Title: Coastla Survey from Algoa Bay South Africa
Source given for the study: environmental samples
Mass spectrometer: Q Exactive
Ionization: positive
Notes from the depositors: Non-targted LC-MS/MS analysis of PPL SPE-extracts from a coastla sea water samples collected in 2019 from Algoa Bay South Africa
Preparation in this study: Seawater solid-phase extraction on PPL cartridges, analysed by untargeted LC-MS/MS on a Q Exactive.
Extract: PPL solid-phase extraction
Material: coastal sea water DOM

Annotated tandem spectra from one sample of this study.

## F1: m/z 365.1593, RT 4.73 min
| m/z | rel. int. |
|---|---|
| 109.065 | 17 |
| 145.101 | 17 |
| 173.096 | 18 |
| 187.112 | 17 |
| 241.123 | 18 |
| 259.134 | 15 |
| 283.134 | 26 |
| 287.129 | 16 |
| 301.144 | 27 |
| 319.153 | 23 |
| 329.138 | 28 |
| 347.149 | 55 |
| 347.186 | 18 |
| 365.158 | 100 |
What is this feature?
Not annotated.

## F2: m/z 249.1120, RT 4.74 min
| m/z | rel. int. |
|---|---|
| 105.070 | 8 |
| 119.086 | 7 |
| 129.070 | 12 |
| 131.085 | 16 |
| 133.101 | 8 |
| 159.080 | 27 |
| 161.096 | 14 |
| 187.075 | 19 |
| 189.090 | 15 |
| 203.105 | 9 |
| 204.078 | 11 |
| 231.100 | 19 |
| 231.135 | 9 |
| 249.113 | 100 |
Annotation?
Ion formula C14H17O4+; adduct and structure open.

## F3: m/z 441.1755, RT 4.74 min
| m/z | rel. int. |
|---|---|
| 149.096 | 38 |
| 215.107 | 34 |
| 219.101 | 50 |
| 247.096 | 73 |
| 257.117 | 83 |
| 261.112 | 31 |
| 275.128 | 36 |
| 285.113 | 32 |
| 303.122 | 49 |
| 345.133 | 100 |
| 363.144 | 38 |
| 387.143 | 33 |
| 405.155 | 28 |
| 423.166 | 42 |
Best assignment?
Likely formula C21H28O10 ([M+H]+, ion C21H29O10+).

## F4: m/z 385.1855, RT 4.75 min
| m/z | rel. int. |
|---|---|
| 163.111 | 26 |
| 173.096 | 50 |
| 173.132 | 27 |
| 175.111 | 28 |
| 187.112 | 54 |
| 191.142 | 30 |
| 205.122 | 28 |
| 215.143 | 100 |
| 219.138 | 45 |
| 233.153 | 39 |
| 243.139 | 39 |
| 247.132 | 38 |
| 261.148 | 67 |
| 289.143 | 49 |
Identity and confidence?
Likely formula C19H28O8 ([M+H]+, ion C19H29O8+). Class: Prenol lipids.

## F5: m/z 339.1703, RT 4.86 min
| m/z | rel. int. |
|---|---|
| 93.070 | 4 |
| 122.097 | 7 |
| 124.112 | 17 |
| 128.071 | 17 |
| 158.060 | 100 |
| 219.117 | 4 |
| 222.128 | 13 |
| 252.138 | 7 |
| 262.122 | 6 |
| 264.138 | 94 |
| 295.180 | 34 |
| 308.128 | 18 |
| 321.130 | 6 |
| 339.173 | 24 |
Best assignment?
Likely formula C20H22N2O3 ([M+H]+, ion C20H23N2O3+).

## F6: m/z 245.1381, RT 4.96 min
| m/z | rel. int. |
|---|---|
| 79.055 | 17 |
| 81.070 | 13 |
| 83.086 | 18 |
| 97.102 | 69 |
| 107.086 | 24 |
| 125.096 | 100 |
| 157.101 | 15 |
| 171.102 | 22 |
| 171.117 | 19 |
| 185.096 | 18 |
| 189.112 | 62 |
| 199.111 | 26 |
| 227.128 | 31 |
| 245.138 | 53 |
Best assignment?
Ion formula C12H21O5+; adduct and structure open.

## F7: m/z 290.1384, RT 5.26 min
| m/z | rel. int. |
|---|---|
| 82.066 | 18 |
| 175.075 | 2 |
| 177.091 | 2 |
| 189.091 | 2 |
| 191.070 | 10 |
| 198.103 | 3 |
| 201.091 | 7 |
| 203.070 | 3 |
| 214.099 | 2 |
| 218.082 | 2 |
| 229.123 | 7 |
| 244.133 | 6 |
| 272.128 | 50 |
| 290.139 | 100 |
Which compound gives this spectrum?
Likely formula C16H19NO4 ([M+H]+, ion C16H20NO4+).

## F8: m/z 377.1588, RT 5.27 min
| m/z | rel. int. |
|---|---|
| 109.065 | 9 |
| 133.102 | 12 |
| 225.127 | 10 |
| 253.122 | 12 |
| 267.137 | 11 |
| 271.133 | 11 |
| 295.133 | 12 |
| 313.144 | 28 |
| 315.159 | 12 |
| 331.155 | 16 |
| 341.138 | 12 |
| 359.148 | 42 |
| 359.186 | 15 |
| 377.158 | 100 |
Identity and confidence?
No confident match or formula.

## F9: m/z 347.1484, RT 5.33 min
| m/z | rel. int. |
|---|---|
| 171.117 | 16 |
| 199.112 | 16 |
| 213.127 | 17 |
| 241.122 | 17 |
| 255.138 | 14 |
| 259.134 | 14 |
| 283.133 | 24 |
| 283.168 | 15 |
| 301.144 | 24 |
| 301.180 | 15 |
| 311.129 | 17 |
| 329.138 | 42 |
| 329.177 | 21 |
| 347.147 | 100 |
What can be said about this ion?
Not annotated.

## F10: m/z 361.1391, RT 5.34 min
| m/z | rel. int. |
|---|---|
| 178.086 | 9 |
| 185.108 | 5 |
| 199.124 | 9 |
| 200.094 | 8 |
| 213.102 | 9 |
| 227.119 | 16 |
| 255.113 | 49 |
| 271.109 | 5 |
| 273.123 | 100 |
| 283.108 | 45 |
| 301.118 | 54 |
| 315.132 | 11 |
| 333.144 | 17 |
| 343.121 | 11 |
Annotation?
Likely formula C18H20N2O6 ([M+H]+, ion C18H21N2O6+).
Candidates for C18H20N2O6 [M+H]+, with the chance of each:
9% CC1=C(CCC(=O)O)C(=Cc2[nH]c(C=O)c(C)c2CCC(=O)O)NC1=O (in silico)
3% Cc1c(-c2[nH]c(C=O)c(CCC(=O)O)c2C)[nH]c(C=O)c1CCC(=O)O (in silico)
3% Cc1c(C=O)[nH]c(-c2[nH]c(C=O)c(C)c2CCC(=O)O)c1CCC(=O)O (in silico)
85% not listed

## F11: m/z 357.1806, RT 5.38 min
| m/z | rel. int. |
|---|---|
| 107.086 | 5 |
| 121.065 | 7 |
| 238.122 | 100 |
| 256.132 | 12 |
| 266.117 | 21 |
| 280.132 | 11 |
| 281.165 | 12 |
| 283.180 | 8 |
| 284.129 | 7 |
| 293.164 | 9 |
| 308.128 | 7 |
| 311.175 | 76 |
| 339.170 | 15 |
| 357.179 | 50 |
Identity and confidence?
Likely formula C20H24N2O4 ([M+H]+, ion C20H25N2O4+).

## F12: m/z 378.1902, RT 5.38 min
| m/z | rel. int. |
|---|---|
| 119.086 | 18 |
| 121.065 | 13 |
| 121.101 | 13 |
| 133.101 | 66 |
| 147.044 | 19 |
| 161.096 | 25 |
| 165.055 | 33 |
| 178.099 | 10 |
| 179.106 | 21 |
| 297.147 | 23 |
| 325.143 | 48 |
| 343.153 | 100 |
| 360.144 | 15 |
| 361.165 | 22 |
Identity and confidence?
Likely formula C20H24O6 ([M+NH4]+, ion C20H28NO6+). Class: Prenol lipids.

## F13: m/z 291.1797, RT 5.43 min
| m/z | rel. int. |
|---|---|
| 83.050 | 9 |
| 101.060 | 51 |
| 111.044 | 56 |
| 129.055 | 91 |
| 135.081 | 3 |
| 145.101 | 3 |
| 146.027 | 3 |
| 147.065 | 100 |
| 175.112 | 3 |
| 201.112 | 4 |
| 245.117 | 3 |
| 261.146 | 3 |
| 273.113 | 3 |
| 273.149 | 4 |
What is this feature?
Likely formula C14H26O6 ([M+H]+, ion C14H27O6+). Class: Fatty Acyls.

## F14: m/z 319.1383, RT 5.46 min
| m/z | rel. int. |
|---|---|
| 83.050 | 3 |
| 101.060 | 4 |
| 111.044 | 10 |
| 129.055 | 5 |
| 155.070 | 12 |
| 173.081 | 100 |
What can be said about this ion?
Likely formula C14H22O8 ([M+H]+, ion C14H23O8+).
Candidates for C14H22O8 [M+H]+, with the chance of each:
43% 6-[2-(5-carboxypentanoyloxy)ethoxy]-6-oxohexanoic acid, O=C(O)CCCCC(=O)OCCOC(=O)CCCCC(=O)O
57% not listed

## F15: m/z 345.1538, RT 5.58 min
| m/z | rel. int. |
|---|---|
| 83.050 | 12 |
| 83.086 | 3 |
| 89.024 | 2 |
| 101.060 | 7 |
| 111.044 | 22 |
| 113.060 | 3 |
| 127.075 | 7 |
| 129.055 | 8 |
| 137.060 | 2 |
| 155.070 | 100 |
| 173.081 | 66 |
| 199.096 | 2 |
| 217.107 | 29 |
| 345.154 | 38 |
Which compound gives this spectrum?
Ion formula C16H25O8+; adduct and structure open.

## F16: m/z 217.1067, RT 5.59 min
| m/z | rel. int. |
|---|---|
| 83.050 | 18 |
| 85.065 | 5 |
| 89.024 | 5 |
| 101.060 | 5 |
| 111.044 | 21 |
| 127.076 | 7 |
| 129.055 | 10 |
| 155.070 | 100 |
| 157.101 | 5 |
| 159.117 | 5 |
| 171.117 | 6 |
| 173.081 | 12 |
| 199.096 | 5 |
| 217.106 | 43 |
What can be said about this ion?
Ion formula C10H17O5+; adduct and structure open. Possibly formed in the source. Possibly an in-source product of F15.

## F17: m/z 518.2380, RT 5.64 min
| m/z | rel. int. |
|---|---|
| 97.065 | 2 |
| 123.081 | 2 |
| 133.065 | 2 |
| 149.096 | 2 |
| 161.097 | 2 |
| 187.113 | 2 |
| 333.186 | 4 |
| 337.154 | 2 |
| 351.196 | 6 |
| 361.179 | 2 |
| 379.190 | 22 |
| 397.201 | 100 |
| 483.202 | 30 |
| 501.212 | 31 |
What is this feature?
Likely formula C27H32O9 ([M+NH4]+, ion C27H36NO9+).

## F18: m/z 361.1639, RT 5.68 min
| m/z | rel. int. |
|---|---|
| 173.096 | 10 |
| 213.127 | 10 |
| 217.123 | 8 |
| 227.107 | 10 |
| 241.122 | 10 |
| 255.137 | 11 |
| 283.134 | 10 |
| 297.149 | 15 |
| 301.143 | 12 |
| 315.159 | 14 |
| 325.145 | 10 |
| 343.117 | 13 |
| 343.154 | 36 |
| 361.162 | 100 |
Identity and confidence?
No annotation.

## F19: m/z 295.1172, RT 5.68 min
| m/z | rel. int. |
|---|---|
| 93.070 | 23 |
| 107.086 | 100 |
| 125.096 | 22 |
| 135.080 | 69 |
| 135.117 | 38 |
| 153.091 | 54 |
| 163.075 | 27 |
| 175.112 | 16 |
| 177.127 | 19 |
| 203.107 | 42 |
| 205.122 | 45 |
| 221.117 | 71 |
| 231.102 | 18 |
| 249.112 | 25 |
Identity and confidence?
Likely formula C15H18O6 ([M+H]+, ion C15H19O6+).

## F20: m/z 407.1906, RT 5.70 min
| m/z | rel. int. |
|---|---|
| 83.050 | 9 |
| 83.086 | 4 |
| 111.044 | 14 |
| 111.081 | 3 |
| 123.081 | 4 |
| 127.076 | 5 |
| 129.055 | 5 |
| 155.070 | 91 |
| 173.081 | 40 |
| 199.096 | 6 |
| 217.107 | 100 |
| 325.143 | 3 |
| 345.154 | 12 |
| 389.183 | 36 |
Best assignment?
Likely formula C18H30O10 ([M+H]+, ion C18H31O10+). Class: Carboxylic acids and derivatives.
